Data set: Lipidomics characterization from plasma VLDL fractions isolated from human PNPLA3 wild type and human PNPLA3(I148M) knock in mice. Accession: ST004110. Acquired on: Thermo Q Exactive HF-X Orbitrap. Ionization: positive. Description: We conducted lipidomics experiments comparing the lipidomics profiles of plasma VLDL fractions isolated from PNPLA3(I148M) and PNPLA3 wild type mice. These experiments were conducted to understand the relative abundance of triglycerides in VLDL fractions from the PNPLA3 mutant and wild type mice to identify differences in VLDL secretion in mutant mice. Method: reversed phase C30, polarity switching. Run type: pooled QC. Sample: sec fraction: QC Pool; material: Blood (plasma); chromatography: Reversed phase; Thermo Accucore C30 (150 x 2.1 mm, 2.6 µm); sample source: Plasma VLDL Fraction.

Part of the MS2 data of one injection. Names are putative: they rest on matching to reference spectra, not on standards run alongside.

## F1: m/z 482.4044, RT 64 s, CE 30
50.9550[3.3%]; 51.0181[3.5%]; 89.0600[100.0%]; 114.9997[3.6%]; 133.0857[66.2%]; 145.8727[3.6%]; 177.1116[14.1%]; 206.2347[3.6%]; 210.8042[42.9%]; 250.9552[3.5%]; 261.0915[3.5%]; 283.1746[9.8%] [C12H27O7+]; 323.1569[4.0%]; 393.2762[4.1%]; 399.8515[3.7%]; 404.9449[3.9%]
Which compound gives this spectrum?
Likely formula C25H52O7 ([M+NH4]+, ion C25H56NO7+). Class: Organooxygen compounds.
Possible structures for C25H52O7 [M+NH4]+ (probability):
CCCCCCCCCCCCCOCCOCCOCCOCCOCCOCCO (0.50)
not listed (0.50)

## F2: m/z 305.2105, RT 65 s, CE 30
53.0417[7.7%]; 60.9741[8.4%]; 73.0098[8.2%]; 89.0599[26.5%]; 95.0857[100.0%] [C7H11+]; 113.0962[9.8%] [C7H13O+]; 142.9613[8.0%]; 157.1009[11.5%] [C12H13+]; 229.1580[9.8%] [C16H21O+ (loss of C3H8O2)]; 277.7896[9.2%]; 287.1998[21.2%]; 305.2098[31.6%] [precursor]
Identity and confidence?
The ion is C19H29O3+.
Possible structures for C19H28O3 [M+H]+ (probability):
CC12C=CC3(CCC4C(CO)C5(O)CCC4(CO5)C3CC1)C2 (0.16)
CC12CCC34OOC5CCC3(C)C(CCC4C1CCC2=O)C5 (0.04)
not listed (0.80)

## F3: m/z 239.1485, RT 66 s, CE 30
56.9821[3.5%]; 57.0340[4.2%] [C3H5O+]; 59.0497[29.6%] [C3H7O+]; 59.0609[12.5%]; 61.9204[3.9%]; 89.0600[100.0%] [C4H9O2+]; 91.0347[4.0%]; 105.0336[37.7%] [C7H5O+]; 115.0944[3.3%]; 133.0857[29.4%] [C6H13O3+]; 163.0750[35.5%]; 211.8810[3.7%]; 213.7724[13.6%]; 221.0956[5.2%]; 221.1529[5.3%]
Annotation?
Likely formula C10H22O6 ([M+H]+, ion C10H23O6+). Class: Organooxygen compounds.
Possible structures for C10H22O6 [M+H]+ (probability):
pentaethylene glycol, OCCOCCOCCOCCOCCO (0.30)
not listed (0.70)

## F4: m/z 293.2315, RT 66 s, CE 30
57.0341[3.9%]; 59.0497[100.0%] [C3H7O+]; 101.0599[54.6%] [C5H9O2+]; 101.0963[3.2%]; 113.1076[3.7%]; 117.0911[9.5%] [C6H13O2+]; 149.0229[7.7%]
Annotation?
Likely formula C15H32O5 ([M+H]+, ion C15H33O5+).

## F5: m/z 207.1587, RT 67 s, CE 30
57.0340[4.6%] [C3H5O+]; 59.0497[41.8%] [C3H7O+]; 73.0652[100.0%] [C4H9O+]; 89.0600[14.4%] [C4H9O2+]
Identity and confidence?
Likely formula C10H22O4 ([M+H]+, ion C10H23O4+). Class: Organooxygen compounds.
Possible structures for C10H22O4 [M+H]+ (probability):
COCC(C)OCC(C)OCC(C)O (0.23)
3-[3-(3-methoxypropoxy)propoxy]propan-1-ol, COCCCOCCCOCCCO (0.05)
1-[1-(2-methoxypropoxy)propan-2-yloxy]propan-2-ol, COC(C)COCC(C)OCC(C)O (0.03)
not listed (0.69)

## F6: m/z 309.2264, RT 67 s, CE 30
57.0341[8.3%] [C3H5O+]; 59.0497[100.0%] [C3H7O+]; 117.0910[17.6%] [C6H13O2+]; 212.7525[6.2%]
What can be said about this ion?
Likely formula C15H32O6 ([M+H]+, ion C15H33O6+). Class: Organooxygen compounds.
Possible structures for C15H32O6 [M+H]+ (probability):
PPG (5), CC(O)COC(C)COC(C)COC(C)COC(C)CO (0.28)
CC(O)COCC(C)OC(C)COCC(C)OC(C)CO (0.08)
CC(O)COC(C)COCC(C)OCC(C)OCC(C)O (0.04)
OCCCOCCCOCCCOCCCOCCCO (0.03)
not listed (0.57)

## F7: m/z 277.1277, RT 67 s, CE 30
105.0183[3.4%] [C3H5O4+]; 115.0389[3.0%] [C5H7O3+]; 129.0181[5.7%] [C5H5O4+]; 133.0493[9.2%] [C5H9O4+]; 149.0230[11.0%]; 157.0492[100.0%] [C7H9O4+]; 171.1375[3.6%]
Best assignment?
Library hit: Triethyl citrate; C12H20O7; [M+H]+; CCOC(=O)CC(O)(CC(=O)OCC)C(=O)OCC.

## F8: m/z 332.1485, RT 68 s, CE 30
149.0594[100.0%] [C9H9O2+]
Identity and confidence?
The ion is C18H22NO5+.

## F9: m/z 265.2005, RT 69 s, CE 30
57.0342[8.1%] [C3H5O+]; 59.0497[100.0%] [C3H7O+]; 73.0653[20.8%] [C4H9O+]; 85.0764[9.0%]; 100.0760[8.9%]; 109.1015[3.2%]; 117.0912[10.0%] [C6H13O2+]; 149.0231[3.6%]; 223.9770[3.2%]
Best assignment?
Likely formula C13H28O5 ([M+H]+, ion C13H29O5+). Class: Organooxygen compounds.
Possible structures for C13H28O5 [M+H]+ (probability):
COCC(C)OCC(C)OCC(C)OCC(C)O (0.09)
2-[2-[2-(2-methoxypropoxy)propoxy]propoxy]propan-1-ol, COC(C)COC(C)COC(C)COC(C)CO (0.08)
not listed (0.83)

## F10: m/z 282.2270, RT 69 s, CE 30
57.0341[5.2%] [C3H5O+]; 59.0497[100.0%] [C3H7O+]; 73.0652[23.5%] [C4H9O+]; 83.0857[5.3%] [C6H11+]; 101.0964[4.9%] [C6H13O+]; 117.0910[29.3%] [C6H13O2+]; 131.1063[4.3%] [C7H15O2+]; 149.1324[4.0%] [C11H17+]; 158.8636[4.8%]; 222.1463[16.8%]; 236.2001[6.7%]; 237.2462[4.4%]; 264.1942[6.3%]
Best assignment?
The ion is C13H32NO5+. Another ion of the same compound would help confirm this.

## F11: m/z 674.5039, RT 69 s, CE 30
57.0340[5.4%] [C3H5O+]; 59.0497[100.0%] [C3H7O+]; 89.0600[6.0%] [C4H9O2+ (*COC(C)CO)]; 101.0963[5.3%] [C6H13O+]; 115.0753[4.4%] [C6H11O2+]; 117.0910[33.5%] [C6H13O2+]; 127.1563[3.1%]; 175.1324[6.4%] [C9H19O3+]; 201.8040[3.4%]; 241.1927[3.4%]; 324.9402[3.6%]; 469.3537[3.1%]; 474.5267[3.2%]; 546.5107[3.5%]; 567.2483[5.1%]
Best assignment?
Best structure, with high confidence: PPG (11), CC(O)COC(C)COC(C)COC(C)COC(C)COC(C)COC(C)COC(C)COC(C)COC(C)COC(C)CO (C33H68O12, [M+NH4]+). Class: Organooxygen compounds.
Possible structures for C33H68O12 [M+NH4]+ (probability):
PPG (11), CC(O)COC(C)COC(C)COC(C)COC(C)COC(C)COC(C)COC(C)COC(C)COC(C)COC(C)CO (0.92)
not listed (0.08)

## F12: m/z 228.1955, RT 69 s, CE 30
55.0548[12.6%] [C4H7+]; 67.0547[15.8%] [C5H7+]; 69.0704[26.1%] [C5H9+]; 81.0703[40.1%] [C6H9+]; 83.0859[54.8%] [C6H11+]; 95.0858[100.0%] [C7H11+]; 97.0650[10.4%] [C6H9O+]; 97.1014[36.5%] [C7H13+]; 109.1013[66.8%] [C8H13+]; 111.0805[11.4%] [C7H11O+]; 119.0855[17.7%] [C9H11+]; 123.1167[16.9%] [C9H15+]; 133.1007[20.5%] [C10H13+ (loss of C3H13NO2)]; 135.1167[13.7%] [C10H15+ (loss of C3H11NO2)]; 137.0959[13.8%]; 146.0378[25.7%]; 147.1165[13.7%] [C11H15+ (loss of C2H11NO2)]; 151.1479[15.7%] [C11H19+ (loss of C2H7NO2)]; 175.1478[84.0%] [C13H19+ (loss of 2 H2O + NH3)]; 193.1586[21.5%] [C13H21O+ (loss of H2O + NH3)]; 210.8629[29.1%]; 210.8760[23.2%]
What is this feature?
The ion is C13H26NO2+. Class: Fatty Acyls.

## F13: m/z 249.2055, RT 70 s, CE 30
57.0341[4.4%] [C3H5O+]; 57.0704[12.7%] [C4H9+]; 59.0497[100.0%] [C3H7O+]; 73.0652[4.0%]; 115.0754[8.6%] [C6H11O2+]; 115.1120[3.5%]; 202.8935[3.8%]; 218.1362[3.3%]; 225.9100[3.4%]
Annotation?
Likely formula C13H28O4 ([M+H]+, ion C13H29O4+). Class: Organooxygen compounds.
Possible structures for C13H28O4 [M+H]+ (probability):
Tri(propylene glycol) butyl ether, CCCCOCC(C)OCC(C)OCC(C)O (0.11)
2-[2-(2-butoxypropoxy)propoxy]propan-1-ol, CCCCOC(C)COC(C)COC(C)CO (0.04)
3-[3-(3-butoxypropoxy)propoxy]propan-1-ol, CCCCOCCCOCCCOCCCO (0.03)
not listed (0.82)

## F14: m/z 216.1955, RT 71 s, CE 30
61.9426[3.3%]; 90.9907[4.2%]; 100.0759[38.2%] [C5H10NO+]; 121.1012[4.8%] [C9H13+ (loss of C3H13NO2)]; 139.1133[3.6%]; 156.1013[3.7%]; 181.1222[6.8%]; 193.0219[4.3%]; 198.1849[5.6%] [C12H24NO+ (loss of H2O)]; 216.1954[100.0%] [precursor]
What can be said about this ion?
The ion is C12H26NO2+.

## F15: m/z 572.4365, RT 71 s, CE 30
52.0245[6.4%]; 57.0341[9.5%] [C3H5O+]; 59.0497[100.0%] [C3H7O+]; 71.9287[5.9%]; 73.0652[11.3%] [C4H9O+]; 86.1217[6.4%]; 87.0580[6.7%]; 89.0600[16.8%] [C4H9O2+]; 107.0767[5.5%]; 115.0752[7.5%] [C6H11O2+]; 117.0909[38.2%] [C6H13O2+]; 133.0857[10.0%] [C6H13O3+]; 142.9948[6.7%]; 179.8351[7.0%]; 251.9910[6.5%]; 510.4485[6.8%]; 520.6523[6.2%]
What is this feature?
Likely formula C28H58O10 ([M+NH4]+, ion C28H62NO10+). Class: Organooxygen compounds.
Possible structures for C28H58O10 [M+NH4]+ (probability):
COC(C)COC(C)COC(C)COC(C)COC(C)COC(C)COC(C)COC(C)COC(C)CO (0.30)
COCC(C)OCC(C)OCC(C)OCC(C)OCC(C)OCC(C)OCC(C)OCC(C)OCC(C)O (0.27)
not listed (0.43)

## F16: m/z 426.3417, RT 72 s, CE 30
57.0341[7.9%] [C3H5O+]; 59.0497[100.0%] [C3H7O+]; 87.0445[10.4%] [C4H7O2+]; 99.1279[6.2%]; 101.0600[11.9%] [C5H9O2+]; 101.0963[7.0%] [C6H13O+]; 117.0911[25.8%] [C6H13O2+]; 182.0729[5.4%]; 232.2152[5.3%]; 338.1643[5.5%]; 359.2874[6.3%]; 373.2618[5.6%]; 401.7739[6.0%]
Identity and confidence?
Likely formula C21H44O7 ([M+NH4]+, ion C21H48NO7+). Class: Organooxygen compounds.

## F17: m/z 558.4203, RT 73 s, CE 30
57.0341[6.9%] [C3H5O+]; 59.0497[100.0%] [C3H7O+]; 89.0602[4.4%] [C4H9O2+ (*COC(C)CO)]; 117.0911[42.1%] [C6H13O2+]; 175.1329[6.1%] [C9H19O3+]; 211.7955[5.9%]; 211.8083[12.5%]
What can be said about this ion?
Best structure, with high confidence: PPG (9), CC(O)COC(C)COC(C)COC(C)COC(C)COC(C)COC(C)COC(C)COC(C)CO (C27H56O10, [M+NH4]+). Class: Organooxygen compounds.
Possible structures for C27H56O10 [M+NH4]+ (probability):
PPG (9), CC(O)COC(C)COC(C)COC(C)COC(C)COC(C)COC(C)COC(C)COC(C)CO (0.96)
not listed (0.04)

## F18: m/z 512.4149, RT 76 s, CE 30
85.9448[7.5%]; 89.0600[100.0%] [C4H9O2+]; 133.0856[74.4%] [C6H13O3+]; 156.0551[7.3%]; 177.1118[9.7%] [C8H17O4+]; 199.1779[6.9%]; 210.1050[45.5%]; 210.1176[78.2%]; 336.2896[7.0%]; 356.8718[6.8%]; 403.1863[7.9%]; 463.8302[8.0%]
What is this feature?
Likely formula C26H54O8 ([M+NH4]+, ion C26H58NO8+).
Possible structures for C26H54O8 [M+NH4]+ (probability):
Dodecylheptaglycol, CCCCCCCCCCCCOCCOCCOCCOCCOCCOCCOCCO (0.30)
not listed (0.70)

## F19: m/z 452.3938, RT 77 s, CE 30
61.9587[12.0%]; 64.9024[10.3%]; 71.0863[9.8%] [C5H11+]; 89.0600[100.0%]; 127.8878[10.9%]; 133.0857[94.1%]; 145.1224[14.0%] [C8H17O2+]; 163.1326[11.5%] [C8H19O3+]; 170.9224[9.4%]; 185.0664[9.5%]; 234.1707[9.9%] [C11H24NO4+]; 239.1483[23.6%] [C10H23O6+]; 261.2119[10.7%]; 375.8016[10.3%]
What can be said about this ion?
Likely formula C24H50O6 ([M+NH4]+, ion C24H54NO6+). Class: Organooxygen compounds.
Possible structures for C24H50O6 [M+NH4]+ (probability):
CCCCCCCCCCCCCCOCCOCCOCCOCCOCCO (0.30)
CCCCCCCCCCCCC(C)OCCOCCOCCOCCOCCO (in silico) (0.06)
CCCCCCCCCCCC(CC)OCCOCCOCCOCCOCCO (in silico) (0.03)
not listed (0.61)

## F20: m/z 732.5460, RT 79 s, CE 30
57.0342[10.0%] [C3H5O+]; 59.0497[100.0%] [C3H7O+]; 87.0444[4.7%] [C4H7O2+]; 89.0601[33.2%] [C4H9O2+ (*COC(C)CO)]; 115.0755[6.2%] [C6H11O2+]; 117.0911[35.2%] [C6H13O2+]; 124.8853[3.1%]; 133.0856[20.2%] [C6H13O3+]; 166.0241[3.2%]; 175.1326[7.3%] [C9H19O3+]; 177.1117[4.2%] [C8H17O4+]; 278.8245[3.1%]; 479.2973[3.7%]; 537.1068[3.6%]; 556.3961[3.4%]
Best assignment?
Best structure, with high confidence: PPG (12), CC(O)COC(C)COC(C)COC(C)COC(C)COC(C)COC(C)COC(C)COC(C)COC(C)COC(C)COC(C)CO (C36H74O13, [M+NH4]+). Class: Organooxygen compounds.
Possible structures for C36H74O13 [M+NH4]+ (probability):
PPG (12), CC(O)COC(C)COC(C)COC(C)COC(C)COC(C)COC(C)COC(C)COC(C)COC(C)COC(C)COC(C)CO (0.90)
not listed (0.10)
